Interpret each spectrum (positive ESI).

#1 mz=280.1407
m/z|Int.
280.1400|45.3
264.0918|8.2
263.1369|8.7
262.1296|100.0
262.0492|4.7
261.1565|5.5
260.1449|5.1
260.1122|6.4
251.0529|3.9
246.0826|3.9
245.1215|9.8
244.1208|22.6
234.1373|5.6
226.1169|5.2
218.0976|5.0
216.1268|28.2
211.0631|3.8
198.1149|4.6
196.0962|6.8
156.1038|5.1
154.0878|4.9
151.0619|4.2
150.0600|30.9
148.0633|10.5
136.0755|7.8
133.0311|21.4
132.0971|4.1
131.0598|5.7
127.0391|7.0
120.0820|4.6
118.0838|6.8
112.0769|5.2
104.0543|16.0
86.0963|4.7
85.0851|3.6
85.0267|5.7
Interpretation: Likely formula C11H21NO7 ([M+H]+, ion C11H22NO7+). (p = 0.94). tR 0.4 min.
Chance of each structure for C11H21NO7 [M+H]+: N-(1-Deoxy-1-fructosyl)valine, CC(C)C(NCC1(O)OC(CO)C(O)C1O)C(=O)O: 0.22; CC(C)C(NCC(=O)C(O)C(O)C(O)CO)C(=O)O: 0.12; N-(1-deoxy-fructopyranos-1-yl)-valine betaine, CC(C)C(NCC1(O)OCC(O)C(O)C1O)C(=O)O: 0.09; CC(C)C(NC(C=O)C(O)C(O)C(O)CO)C(=O)O: 0.07; not listed: 0.50
Peak formulas, by exact mass: 86.0963: C5H12N+; 112.0769: C6H10NO+; 120.0820: C8H10N+; 127.0391: C6H7O3+; 136.0755: C8H10NO+; 154.0878: C8H12NO2+; 156.1038: C8H14NO2+; 196.0962: C10H14NO3+; 198.1149: C10H16NO3+; 244.1208: C11H18NO5+; 262.1296: C11H20NO6+; 280.1400: C11H22NO7+ (precursor)

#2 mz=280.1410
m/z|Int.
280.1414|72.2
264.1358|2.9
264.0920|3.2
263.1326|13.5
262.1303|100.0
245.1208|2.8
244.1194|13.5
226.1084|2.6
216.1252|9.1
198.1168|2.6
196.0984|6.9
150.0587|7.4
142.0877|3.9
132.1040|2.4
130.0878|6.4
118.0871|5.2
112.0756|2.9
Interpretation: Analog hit: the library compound | CC(CO)NC(C=O)C(O)C(O)C(O)CO | [M+H]+ | delta +42.0106 | +C2H2O. (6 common, 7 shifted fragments) Likely C11H21NO7, observed as [M+H]+. Treat the relationship as a lead only. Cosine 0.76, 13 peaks. tR 0.3 min.
Peak formulas, by exact mass: 112.0756: C6H10NO+; 118.0871: C5H12NO2+; 130.0878: C6H12NO2+; 142.0877: C7H12NO2+; 196.0984: C10H14NO3+; 216.1252: C10H18NO4+; 226.1084: C11H16NO4+; 244.1194: C11H18NO5+; 262.1303: C11H20NO6+; 280.1414: C11H22NO7+ (precursor)

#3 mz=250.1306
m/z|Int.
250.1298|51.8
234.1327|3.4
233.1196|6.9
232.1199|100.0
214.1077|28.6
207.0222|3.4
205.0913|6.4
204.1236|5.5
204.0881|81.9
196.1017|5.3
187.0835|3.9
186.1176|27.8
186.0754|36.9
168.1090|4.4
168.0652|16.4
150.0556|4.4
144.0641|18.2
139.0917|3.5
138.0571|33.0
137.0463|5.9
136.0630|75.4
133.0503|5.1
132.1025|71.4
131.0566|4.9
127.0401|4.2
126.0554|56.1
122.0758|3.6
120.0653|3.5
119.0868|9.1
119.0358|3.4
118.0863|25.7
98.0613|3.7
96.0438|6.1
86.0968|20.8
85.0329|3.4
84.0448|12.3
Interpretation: Likely formula C10H19NO6 ([M+H]+, ion C10H20NO6+). (p = 0.92). tR 0.4 min.
Chance of each structure for C10H19NO6 [M+H]+: CC(C)C(NCC(=O)C(O)C(O)CO)C(=O)O: 0.23; O=C(O)C1CCCN1CC(O)C(O)C(O)CO: 0.09; Conagenin, CC(O)C(C)C(O)C(=O)NC(C)(CO)C(=O)O: 0.04; not listed: 0.64
Peak formulas, by exact mass: 84.0448: C4H6NO+; 86.0968: C5H12N+; 96.0438: C5H6NO+; 118.0863: C5H12NO2+; 126.0554: C6H8NO2+; 127.0401: C6H7O3+; 132.1025: C6H14NO2+; 133.0503: C5H9O4+; 137.0463: C4H9O5+; 138.0571: C7H8NO2+; 150.0556: C8H8NO2+; 168.0652: C8H10NO3+; 186.0754: C8H12NO4+; 204.0881: C8H14NO5+; 204.1236: C9H18NO4+; 214.1077: C10H16NO4+; 232.1199: C10H18NO5+; 250.1298: C10H20NO6+ (precursor)

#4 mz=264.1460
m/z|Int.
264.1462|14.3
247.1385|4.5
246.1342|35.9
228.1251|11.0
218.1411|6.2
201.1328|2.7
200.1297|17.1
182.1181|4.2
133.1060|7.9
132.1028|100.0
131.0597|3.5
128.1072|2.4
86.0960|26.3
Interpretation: Likely formula C11H21NO6 ([M+H]+, ion C11H22NO6+). (p = 0.98). tR 0.4 min.
Chance of each structure for C11H21NO6 [M+H]+: CC(C)CC(NCC(=O)C(O)C(O)CO)C(=O)O: 0.08; CC(C)CC(NC1OC(CO)C(O)C1O)C(=O)O (in silico): 0.03; CC(C)CC(NC(=O)CC(O)C(O)CO)C(=O)O (in silico): 0.03; not listed: 0.86
Peak formulas, by exact mass: 86.0960: C5H12N+; 132.1028: C6H14NO2+; 182.1181: C10H16NO2+; 200.1297: C10H18NO3+; 218.1411: C10H20NO4+; 228.1251: C11H18NO4+; 246.1342: C11H20NO5+; 264.1462: C11H22NO6+ (precursor)

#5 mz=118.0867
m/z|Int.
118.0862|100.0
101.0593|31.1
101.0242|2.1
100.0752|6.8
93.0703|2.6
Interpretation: The ion is C5H12NO2+. (p = 1.00). tR 0.4 min.
Peak formulas, by exact mass: 100.0752: C5H10NO+; 101.0593: C5H9O2+; 118.0862: C5H12NO2+ (precursor)

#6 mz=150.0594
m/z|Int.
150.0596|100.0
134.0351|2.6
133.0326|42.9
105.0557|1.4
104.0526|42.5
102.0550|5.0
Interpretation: C5H11NO2S, seen as [M+H]+; assigned to Methionine, CSCCC(N)C(=O)O. (p = 0.91). tR 0.4 min.
Chance of each structure for C5H11NO2S [M+H]+: Methionine, CSCCC(N)C(=O)O: 0.91; not listed: 0.09
Peak formulas, by exact mass: 102.0550: C4H8NO2+; 104.0526: C4H10NS+; 133.0326: C5H9O2S+; 150.0596: C5H12NO2S+ (precursor)

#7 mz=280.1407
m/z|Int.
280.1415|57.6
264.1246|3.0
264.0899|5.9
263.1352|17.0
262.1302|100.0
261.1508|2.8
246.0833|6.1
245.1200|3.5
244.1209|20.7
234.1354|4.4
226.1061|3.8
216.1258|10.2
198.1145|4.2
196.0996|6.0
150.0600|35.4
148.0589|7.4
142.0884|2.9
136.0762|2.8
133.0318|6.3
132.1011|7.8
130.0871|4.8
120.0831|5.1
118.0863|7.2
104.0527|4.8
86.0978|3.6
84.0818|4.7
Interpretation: Likely formula C11H21NO7 ([M+H]+, ion C11H22NO7+). Class: Carboxylic acids and derivatives. (p = 0.97). tR 0.3 min.
Chance of each structure for C11H21NO7 [M+H]+: N-(1-Deoxy-1-fructosyl)valine, CC(C)C(NCC1(O)OC(CO)C(O)C1O)C(=O)O: 0.23; CC(C)C(NCC(=O)C(O)C(O)C(O)CO)C(=O)O: 0.12; N-(1-deoxy-fructopyranos-1-yl)-valine betaine, CC(C)C(NCC1(O)OCC(O)C(O)C1O)C(=O)O: 0.09; CC(C)C(NC(C=O)C(O)C(O)C(O)CO)C(=O)O: 0.07; not listed: 0.49
Peak formulas, by exact mass: 84.0818: C5H10N+; 118.0863: C5H12NO2+; 130.0871: C6H12NO2+; 132.1011: C6H14NO2+; 196.0996: C10H14NO3+; 198.1145: C10H16NO3+; 216.1258: C10H18NO4+; 234.1354: C10H20NO5+; 244.1209: C11H18NO5+; 262.1302: C11H20NO6+; 280.1415: C11H22NO7+ (precursor)

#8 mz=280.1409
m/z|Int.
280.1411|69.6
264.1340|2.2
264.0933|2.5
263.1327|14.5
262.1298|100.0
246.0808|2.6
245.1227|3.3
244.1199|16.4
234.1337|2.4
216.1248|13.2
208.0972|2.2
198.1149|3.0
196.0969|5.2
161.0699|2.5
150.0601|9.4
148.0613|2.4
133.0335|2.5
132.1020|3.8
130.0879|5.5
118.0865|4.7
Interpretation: Likely formula C11H21NO7 ([M+H]+, ion C11H22NO7+). (p = 0.99). tR 0.3 min.
Chance of each structure for C11H21NO7 [M+H]+: N-(1-Deoxy-1-fructosyl)valine, CC(C)C(NCC1(O)OC(CO)C(O)C1O)C(=O)O: 0.23; CC(C)C(NCC(=O)C(O)C(O)C(O)CO)C(=O)O: 0.12; N-(1-deoxy-fructopyranos-1-yl)-valine betaine, CC(C)C(NCC1(O)OCC(O)C(O)C1O)C(=O)O: 0.09; CC(C)C(NC(C=O)C(O)C(O)C(O)CO)C(=O)O: 0.07; not listed: 0.49
Peak formulas, by exact mass: 118.0865: C5H12NO2+; 130.0879: C6H12NO2+; 196.0969: C10H14NO3+; 216.1248: C10H18NO4+; 244.1199: C11H18NO5+; 262.1298: C11H20NO6+; 280.1411: C11H22NO7+ (precursor)

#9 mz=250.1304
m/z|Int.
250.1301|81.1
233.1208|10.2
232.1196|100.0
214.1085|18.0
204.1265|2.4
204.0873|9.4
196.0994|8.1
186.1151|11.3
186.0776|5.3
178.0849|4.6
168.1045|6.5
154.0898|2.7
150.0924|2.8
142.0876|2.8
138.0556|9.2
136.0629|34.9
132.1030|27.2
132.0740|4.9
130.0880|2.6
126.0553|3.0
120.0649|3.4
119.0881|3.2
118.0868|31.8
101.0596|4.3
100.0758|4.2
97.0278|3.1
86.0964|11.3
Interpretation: Likely formula C10H19NO6 ([M+H]+, ion C10H20NO6+). (p = 0.95). tR 0.3 min.
Chance of each structure for C10H19NO6 [M+H]+: O=C(O)CCCCNCC(=O)C(O)C(O)CO (in silico): 0.13; O=C(O)CCCCNCC1(O)OCC(O)C1O: 0.05; not listed: 0.82
Peak formulas, by exact mass: 86.0964: C5H12N+; 100.0758: C5H10NO+; 101.0596: C5H9O2+; 118.0868: C5H12NO2+; 132.1030: C6H14NO2+; 138.0556: C7H8NO2+; 186.0776: C8H12NO4+; 186.1151: C9H16NO3+; 196.0994: C10H14NO3+; 204.0873: C8H14NO5+; 214.1085: C10H16NO4+; 232.1196: C10H18NO5+; 250.1301: C10H20NO6+ (precursor)

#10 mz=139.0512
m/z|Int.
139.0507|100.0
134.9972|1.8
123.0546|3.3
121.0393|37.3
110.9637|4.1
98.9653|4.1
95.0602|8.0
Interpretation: Likely formula C6H6N2O2 ([M+H]+, ion C6H7N2O2+). (p = 0.97). tR 0.4 min.
Chance of each structure for C6H6N2O2 [M+H]+: Urocanic acid, O=C(O)C=Cc1cnc[nH]1: 0.47; 2-aminonicotinic acid, Nc1ncccc1C(=O)O: 0.04; 1H-diazepine-4-carboxylic acid, O=C(O)C1=CC=CNN=C1: 0.03; not listed: 0.46
Peak formulas, by exact mass: 95.0602: C5H7N2+; 121.0393: C6H5N2O+; 139.0507: C6H7N2O2+ (precursor)

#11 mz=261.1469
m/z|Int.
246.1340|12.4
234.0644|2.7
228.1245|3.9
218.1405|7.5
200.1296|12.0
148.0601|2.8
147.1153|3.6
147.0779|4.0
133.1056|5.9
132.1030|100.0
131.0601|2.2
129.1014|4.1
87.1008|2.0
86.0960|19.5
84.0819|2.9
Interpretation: Likely formula C11H20N2O5 ([M+H]+, ion C11H21N2O5+). (p = 0.94). tR 0.5 min.
Chance of each structure for C11H20N2O5 [M+H]+: gamma-Glutamylleucine, CC(C)CC(NC(=O)CCC(N)C(=O)O)C(=O)O: 0.22; gamma-Glu-Ile, CCC(C)C(NC(=O)CCC(N)C(=O)O)C(=O)O: 0.09; 2-[[(4S)-4-amino-4-carboxybutanoyl]amino]hexanoic acid, CCCCC(NC(=O)CCC(N)C(=O)O)C(=O)O: 0.05; Glu-Leu, CC(C)CC(NC(=O)C(N)CCC(=O)O)C(=O)O: 0.04; not listed: 0.60
Peak formulas, by exact mass: 86.0960: C5H12N+; 129.1014: C6H13N2O+; 132.1030: C6H14NO2+; 147.0779: C5H11N2O3+; 200.1296: C10H18NO3+; 218.1405: C10H20NO4+

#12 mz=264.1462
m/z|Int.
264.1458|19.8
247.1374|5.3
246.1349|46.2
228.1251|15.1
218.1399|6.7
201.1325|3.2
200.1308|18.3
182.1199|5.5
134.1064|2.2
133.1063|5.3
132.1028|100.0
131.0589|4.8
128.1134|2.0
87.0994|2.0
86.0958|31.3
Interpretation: Likely formula C11H21NO6 ([M+H]+, ion C11H22NO6+). Class: Carboxylic acids and derivatives. (p = 0.98). tR 0.4 min.
Chance of each structure for C11H21NO6 [M+H]+: CC(C)CC(NCC(=O)C(O)C(O)CO)C(=O)O: 0.08; CC(C)CC(NC1OC(CO)C(O)C1O)C(=O)O (in silico): 0.03; CC(C)CC(NC(=O)CC(O)C(O)CO)C(=O)O (in silico): 0.03; not listed: 0.86
Peak formulas, by exact mass: 86.0958: C5H12N+; 132.1028: C6H14NO2+; 182.1199: C10H16NO2+; 200.1308: C10H18NO3+; 218.1399: C10H20NO4+; 228.1251: C11H18NO4+; 246.1349: C11H20NO5+; 264.1458: C11H22NO6+ (precursor)

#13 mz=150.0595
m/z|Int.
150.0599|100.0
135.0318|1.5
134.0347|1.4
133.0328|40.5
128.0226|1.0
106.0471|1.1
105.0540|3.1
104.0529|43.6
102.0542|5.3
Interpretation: C5H11NO2S, seen as [M+H]+; assigned to Methionine, CSCCC(N)C(=O)O. (p = 0.91). tR 0.4 min.
Chance of each structure for C5H11NO2S [M+H]+: Methionine, CSCCC(N)C(=O)O: 0.91; not listed: 0.09
Peak formulas, by exact mass: 102.0542: C4H8NO2+; 104.0529: C4H10NS+; 133.0328: C5H9O2S+; 150.0599: C5H12NO2S+ (precursor)

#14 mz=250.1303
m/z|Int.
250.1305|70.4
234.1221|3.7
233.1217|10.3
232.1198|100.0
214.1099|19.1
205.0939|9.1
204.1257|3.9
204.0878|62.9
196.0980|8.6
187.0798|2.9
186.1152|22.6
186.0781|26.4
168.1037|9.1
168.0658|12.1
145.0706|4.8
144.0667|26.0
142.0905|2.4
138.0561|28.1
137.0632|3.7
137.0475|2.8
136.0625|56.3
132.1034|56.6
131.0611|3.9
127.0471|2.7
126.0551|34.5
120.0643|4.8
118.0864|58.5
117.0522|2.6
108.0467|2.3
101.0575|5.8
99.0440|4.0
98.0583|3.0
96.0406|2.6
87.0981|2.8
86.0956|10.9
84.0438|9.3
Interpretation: Likely formula C10H19NO6 ([M+H]+, ion C10H20NO6+). (p = 0.91). tR 0.3 min.
Peak formulas, by exact mass: 84.0438: C4H6NO+; 86.0956: C5H12N+; 99.0440: C5H7O2+; 118.0864: C5H12NO2+; 126.0551: C6H8NO2+; 132.1034: C6H14NO2+; 136.0625: C4H10NO4+; 138.0561: C7H8NO2+; 144.0667: C6H10NO3+; 168.0658: C8H10NO3+; 168.1037: C9H14NO2+; 186.0781: C8H12NO4+; 186.1152: C9H16NO3+; 196.0980: C10H14NO3+; 204.0878: C8H14NO5+; 214.1099: C10H16NO4+; 232.1198: C10H18NO5+; 250.1305: C10H20NO6+ (precursor)

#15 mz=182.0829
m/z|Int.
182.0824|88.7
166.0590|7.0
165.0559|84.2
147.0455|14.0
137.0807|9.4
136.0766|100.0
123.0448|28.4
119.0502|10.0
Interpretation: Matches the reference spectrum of Tyrosine. Formula C9H11NO3, ion [M+H]+, structure NC(Cc1ccc(O)cc1)C(=O)O. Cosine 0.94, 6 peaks. tR 0.4 min.
Peak formulas, by exact mass: 119.0502: C8H7O+; 123.0448: C7H7O2+; 136.0766: C8H10NO+; 147.0455: C9H7O2+; 165.0559: C9H9O3+; 182.0824: C9H12NO3+ (precursor)

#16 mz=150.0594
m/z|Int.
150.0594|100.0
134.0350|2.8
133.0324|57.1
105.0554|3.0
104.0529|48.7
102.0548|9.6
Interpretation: C5H11NO2S, seen as [M+H]+; assigned to Methionine, CSCCC(N)C(=O)O. Class: Carboxylic acids and derivatives. (p = 0.91). tR 0.3 min.
Chance of each structure for C5H11NO2S [M+H]+: Methionine, CSCCC(N)C(=O)O: 0.91; not listed: 0.09
Peak formulas, by exact mass: 102.0548: C4H8NO2+; 104.0529: C4H10NS+; 133.0324: C5H9O2S+; 150.0594: C5H12NO2S+ (precursor)

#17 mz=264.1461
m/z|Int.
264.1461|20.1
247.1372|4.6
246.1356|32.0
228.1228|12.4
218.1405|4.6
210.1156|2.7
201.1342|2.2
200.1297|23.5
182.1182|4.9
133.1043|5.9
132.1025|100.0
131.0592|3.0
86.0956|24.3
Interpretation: Likely formula C11H21NO6 ([M+H]+, ion C11H22NO6+). (p = 0.98). tR 0.4 min.
Chance of each structure for C11H21NO6 [M+H]+: CC(C)CC(NCC(=O)C(O)C(O)CO)C(=O)O: 0.08; CC(C)CC(NC1OC(CO)C(O)C1O)C(=O)O (in silico): 0.03; CC(C)CC(NC(=O)CC(O)C(O)CO)C(=O)O (in silico): 0.03; not listed: 0.86
Peak formulas, by exact mass: 86.0956: C5H12N+; 132.1025: C6H14NO2+; 182.1182: C10H16NO2+; 200.1297: C10H18NO3+; 218.1405: C10H20NO4+; 228.1228: C11H18NO4+; 246.1356: C11H20NO5+; 264.1461: C11H22NO6+ (precursor)

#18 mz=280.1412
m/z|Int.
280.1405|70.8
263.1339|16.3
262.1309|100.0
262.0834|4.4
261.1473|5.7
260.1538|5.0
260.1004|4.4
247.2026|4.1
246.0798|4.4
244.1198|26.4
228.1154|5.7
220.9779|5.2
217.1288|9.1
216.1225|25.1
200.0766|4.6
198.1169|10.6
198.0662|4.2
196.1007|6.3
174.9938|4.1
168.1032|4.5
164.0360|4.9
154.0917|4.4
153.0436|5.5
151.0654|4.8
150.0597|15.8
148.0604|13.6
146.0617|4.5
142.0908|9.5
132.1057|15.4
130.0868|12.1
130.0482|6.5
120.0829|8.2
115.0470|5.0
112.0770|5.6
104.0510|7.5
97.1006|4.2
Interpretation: Likely formula C11H21NO7 ([M+H]+, ion C11H22NO7+). (p = 0.92). tR 0.4 min.
Chance of each structure for C11H21NO7 [M+H]+: N-(1-Deoxy-1-fructosyl)valine, CC(C)C(NCC1(O)OC(CO)C(O)C1O)C(=O)O: 0.22; CC(C)C(NCC(=O)C(O)C(O)C(O)CO)C(=O)O: 0.12; N-(1-deoxy-fructopyranos-1-yl)-valine betaine, CC(C)C(NCC1(O)OCC(O)C(O)C1O)C(=O)O: 0.09; CC(C)C(NC(C=O)C(O)C(O)C(O)CO)C(=O)O: 0.07; not listed: 0.50
Peak formulas, by exact mass: 97.1006: C7H13+; 104.0510: C7H6N+; 112.0770: C6H10NO+; 120.0829: C8H10N+; 130.0868: C6H12NO2+; 146.0617: C9H8NO+; 148.0604: C5H10NO4+; 164.0360: C8H6NO3+; 168.1032: C9H14NO2+; 200.0766: C5H14NO7+; 216.1225: C10H18NO4+; 244.1198: C11H18NO5+; 262.1309: C11H20NO6+; 280.1405: C11H22NO7+ (precursor)

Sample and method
Species: Mus musculus
Mass spectrometer: maXis
Strain: C57Bl/6
Treatment: high-fat diet
Time: 6 months
Method: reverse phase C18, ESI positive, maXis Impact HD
Health: NASH, obese, no b or t cells
Material: feces
Antibiotics: none
Extract: ethanol-water (9:1)
Study: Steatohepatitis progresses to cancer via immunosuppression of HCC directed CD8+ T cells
